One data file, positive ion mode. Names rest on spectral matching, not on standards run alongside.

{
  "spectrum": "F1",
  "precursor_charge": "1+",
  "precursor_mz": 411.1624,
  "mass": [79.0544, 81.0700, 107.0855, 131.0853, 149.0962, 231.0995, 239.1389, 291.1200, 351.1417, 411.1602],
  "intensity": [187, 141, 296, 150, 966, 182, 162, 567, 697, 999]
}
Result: Likely formula C18H28O9 ([M+Na]+, ion C18H28NaO9+). Confidence 0.91. It comes off at 4.2 min.
Assigned peaks: 79.0544: C6H7+; 81.0700: C6H9+; 107.0855: C8H11+; 131.0853: C10H11+; 149.0962: C10H13O+; 231.0995: C12H16NaO3+; 291.1200: C14H20NaO5+; 351.1417: C16H24NaO7+ (loss of C2H4O2); 411.1602: precursor

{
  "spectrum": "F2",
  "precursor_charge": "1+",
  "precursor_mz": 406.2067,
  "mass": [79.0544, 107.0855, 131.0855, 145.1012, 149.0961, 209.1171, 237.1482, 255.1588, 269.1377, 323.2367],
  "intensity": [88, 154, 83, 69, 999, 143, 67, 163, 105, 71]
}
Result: Likely formula C18H28O9 ([M+NH4]+, ion C18H32NO9+). Confidence 0.93. It comes off at 4.2 min.
Assigned peaks: 79.0544: C6H7+; 107.0855: C8H11+; 131.0855: C10H11+; 145.1012: C11H13+; 149.0961: C10H13O+; 209.1171: C12H17O3+; 237.1482: C14H21O3+; 255.1588: C14H23O4+; 269.1377: C14H21O5+
Candidates for C18H28O9 [M+NH4]+, with the chance of each: CC(=O)OCC(OC(C)=O)C1(C)CCC(C(C)(COC(C)=O)OC(C)=O)O1, p=0.11; not listed, p=0.89

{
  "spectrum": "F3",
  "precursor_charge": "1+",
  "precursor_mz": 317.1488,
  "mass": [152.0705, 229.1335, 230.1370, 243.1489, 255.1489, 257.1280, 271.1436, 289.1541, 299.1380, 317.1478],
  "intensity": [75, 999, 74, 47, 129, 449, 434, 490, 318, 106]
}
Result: Likely formula C17H20N2O4 ([M+H]+, ion C17H21N2O4+). Likely class: Tetrapyrroles and derivatives. Confidence 0.85. It comes off at 4.2 min.
Assigned peaks: 152.0705: C8H10NO2+; 229.1335: C14H17N2O+ (loss of C3H4O3); 243.1489: C15H19N2O+ (loss of C2H2O3); 255.1489: C16H19N2O+ (loss of CH2O3); 257.1280: C15H17N2O2+ (loss of C2H4O2); 271.1436: C16H19N2O2+ (loss of CH2O2); 289.1541: C16H21N2O3+ (loss of CO); 299.1380: C17H19N2O3+ (loss of H2O); 317.1478: precursor
Candidates for C17H20N2O4 [M+H]+, with the chance of each: CCC1=C(C)C(=O)NC1=Cc1[nH]c(C=O)c(CCC(=O)O)c1C (in silico), p=0.11; CCC1=C(C)C(=Cc2[nH]c(C=O)c(CCC(=O)O)c2C)NC1=O (in silico), p=0.05; not listed, p=0.84

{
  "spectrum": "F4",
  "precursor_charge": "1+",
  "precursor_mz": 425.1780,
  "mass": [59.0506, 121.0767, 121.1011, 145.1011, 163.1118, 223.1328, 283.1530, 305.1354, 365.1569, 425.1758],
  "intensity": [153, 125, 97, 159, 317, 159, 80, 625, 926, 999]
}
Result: Likely formula C19H30O9 ([M+Na]+, ion C19H30NaO9+). Confidence 0.96. It comes off at 4.3 min.
Assigned peaks: 121.1011: C9H13+; 145.1011: C11H13+; 163.1118: C11H15O+; 223.1328: C13H19O3+; 305.1354: C15H22NaO5+; 365.1569: C17H26NaO7+ (loss of C2H4O2); 425.1758: precursor
Candidates for C19H30O9 [M+Na]+, with the chance of each: CCC(OC(C)=O)C(C)C1OC(OC(C)=O)(C(=O)OC)CC(OC(C)=O)C1C, p=0.07; CC(=O)OCC(OC(C)=O)C(OC(C)=O)C1OC(C)(C)CC(OC(C)=O)C1C, p=0.05; CCC(OC(C)=O)C(OC(C)=O)C1OC(C)(C(=O)OC)CC(OC(C)=O)C1C, p=0.04; CCC(OC(C)=O)C(OC(C)=O)C1OC(OC(C)=O)(C(=O)OC)CC(C)C1C, p=0.04; not listed, p=0.80

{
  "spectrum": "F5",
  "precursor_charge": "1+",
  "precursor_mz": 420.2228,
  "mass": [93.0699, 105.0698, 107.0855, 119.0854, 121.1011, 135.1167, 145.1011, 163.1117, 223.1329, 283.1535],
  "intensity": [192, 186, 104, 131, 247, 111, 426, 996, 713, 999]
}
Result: Likely formula C19H30O9 ([M+NH4]+, ion C19H34NO9+). Confidence 0.99. It comes off at 4.3 min.
Assigned peaks: 93.0699: C7H9+; 105.0698: C8H9+; 107.0855: C8H11+; 119.0854: C9H11+; 121.1011: C9H13+; 135.1167: C10H15+; 145.1011: C11H13+; 163.1117: C11H15O+; 223.1329: C13H19O3+; 283.1535: C15H23O5+
Candidates for C19H30O9 [M+NH4]+, with the chance of each: CC(=O)OCC(OC(C)=O)C(OC(C)=O)C1OC(C)(C)CC(OC(C)=O)C1C, p=0.07; CCC(OC(C)=O)C(C)C1OC(OC(C)=O)(C(=O)OC)CC(OC(C)=O)C1C, p=0.03; not listed, p=0.90

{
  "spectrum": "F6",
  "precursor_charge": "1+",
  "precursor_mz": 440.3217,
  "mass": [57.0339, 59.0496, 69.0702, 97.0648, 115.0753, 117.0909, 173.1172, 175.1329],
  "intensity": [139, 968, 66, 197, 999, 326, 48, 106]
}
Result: Likely formula C21H42O8 ([M+NH4]+, ion C21H46NO8+). Likely class: Organooxygen compounds. Confidence 0.99. It comes off at 4.3 min.
Assigned peaks: 57.0339: C3H5O+; 59.0496: C3H7O+; 69.0702: C5H9+; 97.0648: C6H9O+; 115.0753: C6H11O2+; 117.0909: C6H13O2+; 173.1172: C9H17O3+; 175.1329: C9H19O3+
Candidates for C21H42O8 [M+NH4]+, with the chance of each: CC(O)COC(C)COC(C)COC(C)COC(C)COC(C)COCC1CO1 (in silico), p=0.10; CC(=O)COC(C)COC(C)COC(C)COC(C)COC(C)COC(C)CO (in silico), p=0.03; not listed, p=0.87

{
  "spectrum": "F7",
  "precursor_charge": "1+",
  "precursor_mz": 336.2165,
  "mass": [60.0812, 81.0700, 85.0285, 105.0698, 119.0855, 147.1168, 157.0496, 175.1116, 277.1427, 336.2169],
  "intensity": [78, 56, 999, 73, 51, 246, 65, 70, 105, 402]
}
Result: Composition C19H30NO4+; not identified further. Likely class: Fatty Acyls. Confidence 1.00. It comes off at 4.3 min.
Assigned peaks: 60.0812: C3H10N+; 81.0700: C6H9+; 85.0285: C4H5O2+; 105.0698: C8H9+; 119.0855: C9H11+; 147.1168: C11H15+; 157.0496: C7H9O4+; 175.1116: C12H15O+; 277.1427: C16H21O4+ (loss of C3H9N); 336.2169: precursor

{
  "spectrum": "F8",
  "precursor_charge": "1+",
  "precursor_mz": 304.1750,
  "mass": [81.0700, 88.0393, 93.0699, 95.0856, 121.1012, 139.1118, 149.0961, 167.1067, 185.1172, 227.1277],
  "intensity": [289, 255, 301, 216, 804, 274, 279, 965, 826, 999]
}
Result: Composition C14H26NO6+; not identified further. Confidence 0.95. It comes off at 4.3 min.
Assigned peaks: 81.0700: C6H9+; 93.0699: C7H9+; 95.0856: C7H11+; 121.1012: C9H13+; 139.1118: C9H15O+; 149.0961: C10H13O+; 167.1067: C10H15O2+; 185.1172: C10H17O3+; 227.1277: C12H19O4+ (loss of C2H7NO2)

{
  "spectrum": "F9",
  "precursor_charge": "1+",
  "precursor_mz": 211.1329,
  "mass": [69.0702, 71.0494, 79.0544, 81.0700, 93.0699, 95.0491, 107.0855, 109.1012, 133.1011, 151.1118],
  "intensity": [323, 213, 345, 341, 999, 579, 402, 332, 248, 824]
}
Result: Likely formula C12H18O3 ([M+H]+, ion C12H19O3+). Confidence 0.92. It comes off at 4.3 min.
Assigned peaks: 69.0702: C5H9+; 71.0494: C4H7O+; 79.0544: C6H7+; 81.0700: C6H9+; 93.0699: C7H9+; 95.0491: C6H7O+; 107.0855: C8H11+; 109.1012: C8H13+; 151.1118: C10H15O+ (loss of C2H4O2)

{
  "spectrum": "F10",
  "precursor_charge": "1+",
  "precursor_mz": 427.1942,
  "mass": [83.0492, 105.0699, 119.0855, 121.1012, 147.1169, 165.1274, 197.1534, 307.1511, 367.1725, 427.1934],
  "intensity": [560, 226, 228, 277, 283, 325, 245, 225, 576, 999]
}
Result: Likely formula C19H32O9 ([M+Na]+, ion C19H32NaO9+). Likely class: Carboxylic acids and derivatives. Confidence 0.96. It comes off at 4.4 min.
Assigned peaks: 83.0492: C5H7O+; 105.0699: C8H9+; 119.0855: C9H11+; 121.1012: C9H13+; 147.1169: C11H15+; 165.1274: C11H17O+; 197.1534: C12H21O2+; 307.1511: C15H24NaO5+; 367.1725: C17H28NaO7+ (loss of C2H4O2); 427.1934: precursor

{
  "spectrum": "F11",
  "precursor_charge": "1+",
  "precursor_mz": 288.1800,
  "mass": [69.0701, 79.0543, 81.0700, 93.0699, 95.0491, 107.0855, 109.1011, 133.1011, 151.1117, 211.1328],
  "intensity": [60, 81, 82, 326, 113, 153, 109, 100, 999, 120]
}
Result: Likely formula C14H22O5 ([M+NH4]+, ion C14H26NO5+). Confidence 0.95. It comes off at 4.4 min.
Assigned peaks: 69.0701: C5H9+; 79.0543: C6H7+; 81.0700: C6H9+; 93.0699: C7H9+; 95.0491: C6H7O+; 107.0855: C8H11+; 109.1011: C8H13+; 151.1117: C10H15O+; 211.1328: C12H19O3+ (loss of C2H7NO2)

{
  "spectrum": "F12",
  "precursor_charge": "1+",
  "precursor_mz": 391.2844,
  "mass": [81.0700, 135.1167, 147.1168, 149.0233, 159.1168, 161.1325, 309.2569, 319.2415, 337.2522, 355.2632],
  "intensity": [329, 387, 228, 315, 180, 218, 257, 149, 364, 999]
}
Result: Likely formula C24H38O4 ([M+H]+, ion C24H39O4+). Likely class: Steroids and steroid derivatives. Confidence 0.79. It comes off at 4.4 min.
Assigned peaks: 81.0700: C6H9+; 135.1167: C10H15+; 147.1168: C11H15+; 149.0233: C8H5O3+; 159.1168: C12H15+; 161.1325: C12H17+; 309.2569: C23H33+ (loss of CH6O4); 319.2415: C24H31+ (loss of H8O4); 337.2522: C24H33O+ (loss of 3 H2O); 355.2632: C24H35O2+ (loss of 2 H2O)
Candidates for C24H38O4 [M+H]+, with the chance of each: 3beta,6beta-Dihydroxychol-4-en-24-oic Acid, CC(CCC(=O)O)C1CCC2C3CC(O)C4=CC(O)CCC4(C)C3CCC12C, p=0.06; 3beta,7beta-Dihydroxychol-5-en-24-oic Acid, CC(CCC(=O)O)C1CCC2C3C(O)C=C4CC(O)CCC4(C)C3CCC12C, p=0.06; not listed, p=0.88

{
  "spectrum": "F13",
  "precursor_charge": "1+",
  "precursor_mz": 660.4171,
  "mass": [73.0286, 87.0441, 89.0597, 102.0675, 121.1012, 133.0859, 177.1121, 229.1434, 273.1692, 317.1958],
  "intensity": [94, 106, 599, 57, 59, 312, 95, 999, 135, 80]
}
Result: Likely formula C30H58O14 ([M+NH4]+, ion C30H62NO14+). Confidence 0.96. It comes off at 4.4 min.
Assigned peaks: 73.0286: C3H5O2+; 87.0441: C4H7O2+; 89.0597: C4H9O2+; 121.1012: C9H13+; 177.1121: C8H17O4+; 229.1434: C12H21O4+; 273.1692: C14H25O5+; 317.1958: C16H29O6+
Candidates for C30H58O14 [M+NH4]+, with the chance of each: O=C(CCCCCCCCC(=O)OCCOCCOCCOCCOCCO)OCCOCCOCCOCCOCCO (in silico), p=0.11; O=C(O)CCCCCCCCC(=O)OCCOCCOCCOCCOCCOCCOCCOCCOCCOCCO (in silico), p=0.05; not listed, p=0.84

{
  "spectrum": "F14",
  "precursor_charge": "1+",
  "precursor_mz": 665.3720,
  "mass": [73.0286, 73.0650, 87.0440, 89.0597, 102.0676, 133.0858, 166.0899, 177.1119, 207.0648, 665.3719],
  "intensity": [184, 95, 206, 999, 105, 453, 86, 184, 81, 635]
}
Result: Likely formula C30H58O14 ([M+Na]+, ion C30H58NaO14+). Another ion of the same compound would help confirm this. Confidence 0.92. It comes off at 4.4 min.
Assigned peaks: 73.0286: C3H5O2+; 73.0650: C4H9O+; 87.0440: C4H7O2+; 89.0597: C4H9O2+; 177.1119: C8H17O4+; 207.0648: C11H11O4+; 665.3719: precursor

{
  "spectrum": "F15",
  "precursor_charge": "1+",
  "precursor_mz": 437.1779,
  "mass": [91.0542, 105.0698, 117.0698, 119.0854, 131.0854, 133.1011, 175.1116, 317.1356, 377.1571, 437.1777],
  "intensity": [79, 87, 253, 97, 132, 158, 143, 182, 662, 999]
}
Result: Likely formula C20H30O9 ([M+Na]+, ion C20H30NaO9+). Confidence 0.97. It comes off at 4.4 min.
Assigned peaks: 91.0542: C7H7+; 105.0698: C8H9+; 117.0698: C9H9+; 119.0854: C9H11+; 131.0854: C10H11+; 175.1116: C12H15O+; 317.1356: C16H22NaO5+; 377.1571: C18H26NaO7+ (loss of C2H4O2); 437.1777: precursor

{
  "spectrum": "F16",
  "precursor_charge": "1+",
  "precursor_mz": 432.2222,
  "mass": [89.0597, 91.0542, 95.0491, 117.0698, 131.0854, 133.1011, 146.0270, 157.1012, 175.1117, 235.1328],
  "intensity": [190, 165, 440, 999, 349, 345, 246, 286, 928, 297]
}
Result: Likely formula C20H30O9 ([M+NH4]+, ion C20H34NO9+). Confidence 0.99. It comes off at 4.4 min.
Assigned peaks: 89.0597: C4H9O2+; 91.0542: C7H7+; 95.0491: C6H7O+; 117.0698: C9H9+; 131.0854: C10H11+; 157.1012: C12H13+; 175.1117: C12H15O+; 235.1328: C14H19O3+

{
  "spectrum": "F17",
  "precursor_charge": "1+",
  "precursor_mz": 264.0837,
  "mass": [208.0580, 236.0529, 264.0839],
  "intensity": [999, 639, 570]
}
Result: Unassigned. It comes off at 4.4 min.

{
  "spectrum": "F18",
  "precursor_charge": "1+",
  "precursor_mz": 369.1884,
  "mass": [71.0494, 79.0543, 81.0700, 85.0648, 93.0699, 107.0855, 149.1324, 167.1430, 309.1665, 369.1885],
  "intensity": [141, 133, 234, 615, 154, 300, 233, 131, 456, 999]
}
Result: Likely formula C17H30O7 ([M+Na]+, ion C17H30NaO7+). Confidence 0.94. It comes off at 4.4 min.
Assigned peaks: 71.0494: C4H7O+; 79.0543: C6H7+; 81.0700: C6H9+; 85.0648: C5H9O+; 93.0699: C7H9+; 107.0855: C8H11+; 149.1324: C11H17+; 167.1430: C11H19O+; 309.1665: C15H26NaO5+ (loss of C2H4O2); 369.1885: precursor

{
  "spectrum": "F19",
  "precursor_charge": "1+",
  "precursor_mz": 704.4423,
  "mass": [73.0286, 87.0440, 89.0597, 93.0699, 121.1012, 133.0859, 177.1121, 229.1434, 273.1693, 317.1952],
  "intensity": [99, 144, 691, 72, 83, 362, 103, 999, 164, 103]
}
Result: Likely formula C32H62O15 ([M+NH4]+, ion C32H66NO15+). Confidence 0.93. It comes off at 4.4 min.
Assigned peaks: 73.0286: C3H5O2+; 87.0440: C4H7O2+; 89.0597: C4H9O2+; 93.0699: C7H9+; 121.1012: C9H13+; 177.1121: C8H17O4+; 229.1434: C12H21O4+; 273.1693: C14H25O5+; 317.1952: C16H29O6+
Candidates for C32H62O15 [M+NH4]+, with the chance of each: O=C(O)CCCCCCCCC(=O)OCCOCCOCCOCCOCCOCCOCCOCCOCCOCCOCCO (in silico), p=0.11; O=C(CCCCCCCCC(=O)OCCOCCOCCOCCOCCOCCO)OCCOCCOCCOCCOCCO (in silico), p=0.03; not listed, p=0.86

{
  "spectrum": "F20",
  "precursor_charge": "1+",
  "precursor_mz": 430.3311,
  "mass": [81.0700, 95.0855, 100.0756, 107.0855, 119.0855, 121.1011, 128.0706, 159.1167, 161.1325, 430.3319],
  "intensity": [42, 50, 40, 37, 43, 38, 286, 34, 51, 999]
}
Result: Composition C27H44NO3+; not identified further. Confidence 1.00. It comes off at 4.4 min.
Assigned peaks: 81.0700: C6H9+; 95.0855: C7H11+; 100.0756: C5H10NO+; 107.0855: C8H11+; 119.0855: C9H11+; 121.1011: C9H13+; 128.0706: C6H10NO2+; 159.1167: C12H15+; 161.1325: C12H17+; 430.3319: precursor

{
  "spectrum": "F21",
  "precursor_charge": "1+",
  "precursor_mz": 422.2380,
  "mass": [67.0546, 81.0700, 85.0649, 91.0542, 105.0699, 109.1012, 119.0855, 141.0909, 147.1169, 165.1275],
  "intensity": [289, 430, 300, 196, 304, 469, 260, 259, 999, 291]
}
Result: Likely formula C19H32O9 ([M+NH4]+, ion C19H36NO9+). Likely class: Carboxylic acids and derivatives. Confidence 0.96. It comes off at 4.5 min.
Assigned peaks: 67.0546: C5H7+; 81.0700: C6H9+; 85.0649: C5H9O+; 91.0542: C7H7+; 105.0699: C8H9+; 109.1012: C8H13+; 119.0855: C9H11+; 141.0909: C8H13O2+; 147.1169: C11H15+; 165.1275: C11H17O+

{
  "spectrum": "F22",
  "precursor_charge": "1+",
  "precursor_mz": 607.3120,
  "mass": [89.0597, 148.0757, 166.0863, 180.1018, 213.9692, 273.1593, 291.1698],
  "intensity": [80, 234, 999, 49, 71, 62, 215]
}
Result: Composition C33H43N4O7+; not identified further. Likely class: Tetrapyrroles and derivatives. Confidence 0.97. It comes off at 4.5 min.
Assigned peaks: 148.0757: C9H10NO+; 166.0863: C9H12NO2+; 180.1018: C10H14NO2+; 273.1593: C16H21N2O2+; 291.1698: C16H23N2O3+

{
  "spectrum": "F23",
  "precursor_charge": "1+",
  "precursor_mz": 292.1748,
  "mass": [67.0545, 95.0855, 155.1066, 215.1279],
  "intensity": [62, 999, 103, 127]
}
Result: Composition C13H26NO6+; not identified further. Likely class: Carboxylic acids and derivatives. Confidence 1.00. It comes off at 4.5 min.
Assigned peaks: 67.0545: C5H7+; 95.0855: C7H11+; 155.1066: C9H15O2+; 215.1279: C11H19O4+ (loss of C2H7NO2)

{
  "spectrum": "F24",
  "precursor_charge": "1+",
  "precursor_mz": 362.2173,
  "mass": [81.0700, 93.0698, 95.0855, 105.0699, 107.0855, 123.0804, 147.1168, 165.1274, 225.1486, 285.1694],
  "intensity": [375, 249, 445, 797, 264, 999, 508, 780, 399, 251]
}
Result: Likely formula C17H28O7 ([M+NH4]+, ion C17H32NO7+). Likely class: Carboxylic acids and derivatives. Confidence 0.99. It comes off at 4.5 min.
Assigned peaks: 81.0700: C6H9+; 93.0698: C7H9+; 95.0855: C7H11+; 105.0699: C8H9+; 107.0855: C8H11+; 123.0804: C8H11O+; 147.1168: C11H15+; 165.1274: C11H17O+; 225.1486: C13H21O3+; 285.1694: C15H25O5+ (loss of C2H7NO2)

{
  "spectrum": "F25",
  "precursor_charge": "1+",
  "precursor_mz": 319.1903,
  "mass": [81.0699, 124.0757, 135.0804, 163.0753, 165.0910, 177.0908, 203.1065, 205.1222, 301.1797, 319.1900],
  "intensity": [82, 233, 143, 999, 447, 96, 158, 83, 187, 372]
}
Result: Composition C19H27O4+; not identified further. Confidence 1.00. It comes off at 4.5 min.
Assigned peaks: 81.0699: C6H9+; 135.0804: C9H11O+; 163.0753: C10H11O2+; 165.0910: C10H13O2+; 177.0908: C11H13O2+; 203.1065: C13H15O2+; 205.1222: C13H17O2+; 301.1797: C19H25O3+ (loss of H2O); 319.1900: precursor

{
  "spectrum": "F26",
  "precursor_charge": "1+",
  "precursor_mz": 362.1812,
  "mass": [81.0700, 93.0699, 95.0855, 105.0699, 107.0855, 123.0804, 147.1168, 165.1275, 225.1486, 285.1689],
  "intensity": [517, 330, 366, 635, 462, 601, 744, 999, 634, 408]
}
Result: Likely formula C16H24O8 ([M+NH4]+, ion C16H28NO8+). Likely class: Carboxylic acids and derivatives. Another ion of the same compound would help confirm this. Confidence 0.90. It comes off at 4.5 min.
Assigned peaks: 81.0700: C6H9+; 93.0699: C7H9+; 95.0855: C7H11+; 105.0699: C8H9+; 107.0855: C8H11+; 123.0804: C8H11O+; 147.1168: C11H15+; 165.1275: C11H17O+; 225.1486: C13H21O3+; 285.1689: C15H25O5+ (loss of CH3NO3)

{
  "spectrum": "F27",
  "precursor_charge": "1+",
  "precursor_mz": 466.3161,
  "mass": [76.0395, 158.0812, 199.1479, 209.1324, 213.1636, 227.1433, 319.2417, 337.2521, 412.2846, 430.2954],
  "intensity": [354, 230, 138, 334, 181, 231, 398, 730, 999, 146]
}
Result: [M+H]+ of glycocholic acid (C26H43NO6); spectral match. CC(CCC(O)=NCC(=O)O)C1CCC2C3C(O)CC4CC(O)CCC4(C)C3CC(O)C12C. Compound class: Lipids and lipid-like molecules / Steroids and steroid derivatives. It comes off at 4.5 min.
Assigned peaks: 76.0395: C2H6NO2+; 158.0812: C7H12NO3+ (piece *C(C)CCC(O)=NCC(=O)O); 199.1479: C15H19+; 209.1324: C16H17+; 213.1636: C16H21+; 227.1433: C16H19O+; 319.2417: C24H31+; 337.2521: C24H33O+; 412.2846: C26H38NO3+ (loss of 3 H2O); 430.2954: C26H40NO4+ (loss of 2 H2O)

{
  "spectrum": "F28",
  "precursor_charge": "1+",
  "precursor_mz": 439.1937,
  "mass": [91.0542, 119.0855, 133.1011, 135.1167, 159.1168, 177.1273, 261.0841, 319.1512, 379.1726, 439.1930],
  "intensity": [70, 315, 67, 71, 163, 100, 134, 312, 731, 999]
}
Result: Likely formula C20H32O9 ([M+Na]+, ion C20H32NaO9+). Likely class: Carboxylic acids and derivatives. Confidence 0.99. It comes off at 4.5 min.
Assigned peaks: 91.0542: C7H7+; 119.0855: C9H11+; 135.1167: C10H15+; 159.1168: C12H15+; 177.1273: C12H17O+; 319.1512: C16H24NaO5+; 379.1726: C18H28NaO7+ (loss of C2H4O2); 439.1930: precursor

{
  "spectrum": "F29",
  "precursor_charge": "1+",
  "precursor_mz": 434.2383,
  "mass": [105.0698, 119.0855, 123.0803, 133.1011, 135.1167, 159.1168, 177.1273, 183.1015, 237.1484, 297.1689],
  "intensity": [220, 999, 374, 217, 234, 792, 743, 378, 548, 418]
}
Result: Likely formula C20H32O9 ([M+NH4]+, ion C20H36NO9+). Likely class: Carboxylic acids and derivatives. Confidence 1.00. It comes off at 4.5 min.
Assigned peaks: 105.0698: C8H9+; 119.0855: C9H11+; 123.0803: C8H11O+; 135.1167: C10H15+; 159.1168: C12H15+; 177.1273: C12H17O+; 183.1015: C10H15O3+; 237.1484: C14H21O3+; 297.1689: C16H25O5+

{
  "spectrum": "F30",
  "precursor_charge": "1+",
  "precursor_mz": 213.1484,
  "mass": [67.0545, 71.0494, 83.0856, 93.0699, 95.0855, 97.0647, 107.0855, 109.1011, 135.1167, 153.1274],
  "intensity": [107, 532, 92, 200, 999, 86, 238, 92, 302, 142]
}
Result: Composition C12H21O3+; not identified further. Confidence 1.00. It comes off at 4.5 min.
Assigned peaks: 67.0545: C5H7+; 71.0494: C4H7O+; 83.0856: C6H11+; 93.0699: C7H9+; 95.0855: C7H11+; 97.0647: C6H9O+; 107.0855: C8H11+; 109.1011: C8H13+; 135.1167: C10H15+ (loss of C2H6O3); 153.1274: C10H17O+ (loss of C2H4O2)

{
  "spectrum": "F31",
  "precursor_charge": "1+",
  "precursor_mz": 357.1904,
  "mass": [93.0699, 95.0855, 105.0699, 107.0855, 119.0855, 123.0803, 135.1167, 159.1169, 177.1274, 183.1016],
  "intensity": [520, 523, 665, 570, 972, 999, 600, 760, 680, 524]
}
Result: Likely formula C18H28O7 ([M+H]+, ion C18H29O7+). Confidence 0.95. It comes off at 4.5 min.
Assigned peaks: 93.0699: C7H9+; 95.0855: C7H11+; 105.0699: C8H9+; 107.0855: C8H11+; 119.0855: C9H11+; 123.0803: C8H11O+; 135.1167: C10H15+; 159.1169: C12H15+; 177.1274: C12H17O+; 183.1016: C10H15O3+

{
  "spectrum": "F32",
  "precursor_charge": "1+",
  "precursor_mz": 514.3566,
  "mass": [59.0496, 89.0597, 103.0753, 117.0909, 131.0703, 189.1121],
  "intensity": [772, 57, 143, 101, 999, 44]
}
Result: Likely formula C24H48O10 ([M+NH4]+, ion C24H52NO10+). Confidence 0.97. It comes off at 4.6 min.
Assigned peaks: 59.0496: C3H7O+; 89.0597: C4H9O2+; 103.0753: C5H11O2+; 117.0909: C6H13O2+; 131.0703: C6H11O3+; 189.1121: C9H17O4+
Candidates for C24H48O10 [M+NH4]+, with the chance of each: CC(O)COC(C)COC(C)COC(C)COC(C)COC(C)COC(C)COC(C)C(=O)O (in silico), p=0.16; CC(O)COC(C)COC(C)COC(C)C(=O)OC(C)COC(C)COC(C)COC(C)CO, p=0.08; CC(O)COC(C)COC(C)COC(C)COC(C)COC(C)COC(C)COCCC(=O)O, p=0.04; not listed, p=0.72

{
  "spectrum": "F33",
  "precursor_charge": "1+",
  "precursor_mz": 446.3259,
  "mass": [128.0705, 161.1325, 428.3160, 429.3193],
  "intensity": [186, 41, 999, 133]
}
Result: Composition C27H44NO4+; not identified further. Likely class: Steroids and steroid derivatives. Confidence 1.00. It comes off at 4.6 min.
Assigned peaks: 128.0705: C6H10NO2+; 161.1325: C12H17+; 428.3160: C27H42NO3+ (loss of H2O)

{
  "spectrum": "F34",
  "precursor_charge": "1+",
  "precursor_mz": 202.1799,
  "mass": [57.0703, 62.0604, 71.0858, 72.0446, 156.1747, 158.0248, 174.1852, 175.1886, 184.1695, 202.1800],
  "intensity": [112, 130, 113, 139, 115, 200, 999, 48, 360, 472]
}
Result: Likely formula C11H23NO2 ([M+H]+, ion C11H24NO2+). Likely class: Carboxylic acids and derivatives. Confidence 0.99. It comes off at 4.6 min.
Assigned peaks: 57.0703: C4H9+; 62.0604: C2H8NO+; 71.0858: C5H11+; 72.0446: C3H6NO+; 156.1747: C10H22N+ (loss of CH2O2); 174.1852: C10H24NO+ (loss of CO); 184.1695: C11H22NO+ (loss of H2O); 202.1800: precursor
Candidates for C11H23NO2 [M+H]+, with the chance of each: CCCCCCCCN(C=O)CCO (in silico), p=0.19; not listed, p=0.81

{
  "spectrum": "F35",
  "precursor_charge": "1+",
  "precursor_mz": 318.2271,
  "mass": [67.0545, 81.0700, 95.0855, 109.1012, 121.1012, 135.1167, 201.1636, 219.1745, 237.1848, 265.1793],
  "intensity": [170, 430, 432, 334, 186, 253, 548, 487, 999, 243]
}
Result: Likely formula C16H28O5 ([M+NH4]+, ion C16H32NO5+). Confidence 0.98. It comes off at 4.6 min.
Assigned peaks: 67.0545: C5H7+; 81.0700: C6H9+; 95.0855: C7H11+; 109.1012: C8H13+; 121.1012: C9H13+; 135.1167: C10H15+; 201.1636: C15H21+; 219.1745: C15H23O+ (loss of CH9NO4); 237.1848: C15H25O2+ (loss of CH7NO3); 265.1793: C16H25O3+ (loss of 2 H2O + NH3)

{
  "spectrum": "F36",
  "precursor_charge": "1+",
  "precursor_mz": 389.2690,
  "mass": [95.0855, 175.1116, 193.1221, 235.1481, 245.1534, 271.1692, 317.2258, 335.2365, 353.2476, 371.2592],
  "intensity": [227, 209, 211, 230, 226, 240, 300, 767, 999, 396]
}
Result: Composition C24H37O4+; not identified further. Likely class: Steroids and steroid derivatives. Confidence 1.00. It comes off at 4.6 min.
Assigned peaks: 95.0855: C7H11+; 175.1116: C12H15O+; 193.1221: C12H17O2+; 245.1534: C16H21O2+; 271.1692: C18H23O2+; 317.2258: C24H29+ (loss of H8O4); 335.2365: C24H31O+ (loss of 3 H2O); 353.2476: C24H33O2+ (loss of 2 H2O); 371.2592: C24H35O3+ (loss of H2O)

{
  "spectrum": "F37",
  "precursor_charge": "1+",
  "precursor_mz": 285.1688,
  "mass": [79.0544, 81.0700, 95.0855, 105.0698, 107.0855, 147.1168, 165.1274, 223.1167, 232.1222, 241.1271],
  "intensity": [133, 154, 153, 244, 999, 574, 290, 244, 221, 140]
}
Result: Likely formula C15H24O5 ([M+H]+, ion C15H25O5+). Confidence 0.92. It comes off at 4.6 min.
Assigned peaks: 79.0544: C6H7+; 81.0700: C6H9+; 95.0855: C7H11+; 105.0698: C8H9+; 107.0855: C8H11+; 147.1168: C11H15+; 165.1274: C11H17O+

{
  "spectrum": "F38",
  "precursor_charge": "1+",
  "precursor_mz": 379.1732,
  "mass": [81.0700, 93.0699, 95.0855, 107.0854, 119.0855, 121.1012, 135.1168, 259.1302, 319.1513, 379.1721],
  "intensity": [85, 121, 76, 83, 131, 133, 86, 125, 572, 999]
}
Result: Likely formula C18H28O7 ([M+Na]+, ion C18H28NaO7+). Confidence 0.98. It comes off at 4.6 min.
Assigned peaks: 81.0700: C6H9+; 93.0699: C7H9+; 95.0855: C7H11+; 107.0854: C8H11+; 119.0855: C9H11+; 121.1012: C9H13+; 135.1168: C10H15+; 259.1302: C14H20NaO3+; 319.1513: C16H24NaO5+ (loss of C2H4O2); 379.1721: precursor

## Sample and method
Species: Homo sapiens
Mass spectrometer: Q Exactive
Study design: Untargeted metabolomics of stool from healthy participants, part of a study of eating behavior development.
Clinical group: healthy
Extract: ethanol-water (9:1)
Material: stool
Method: C18 RP-UHPLC, Q Exactive, positive mode
Study: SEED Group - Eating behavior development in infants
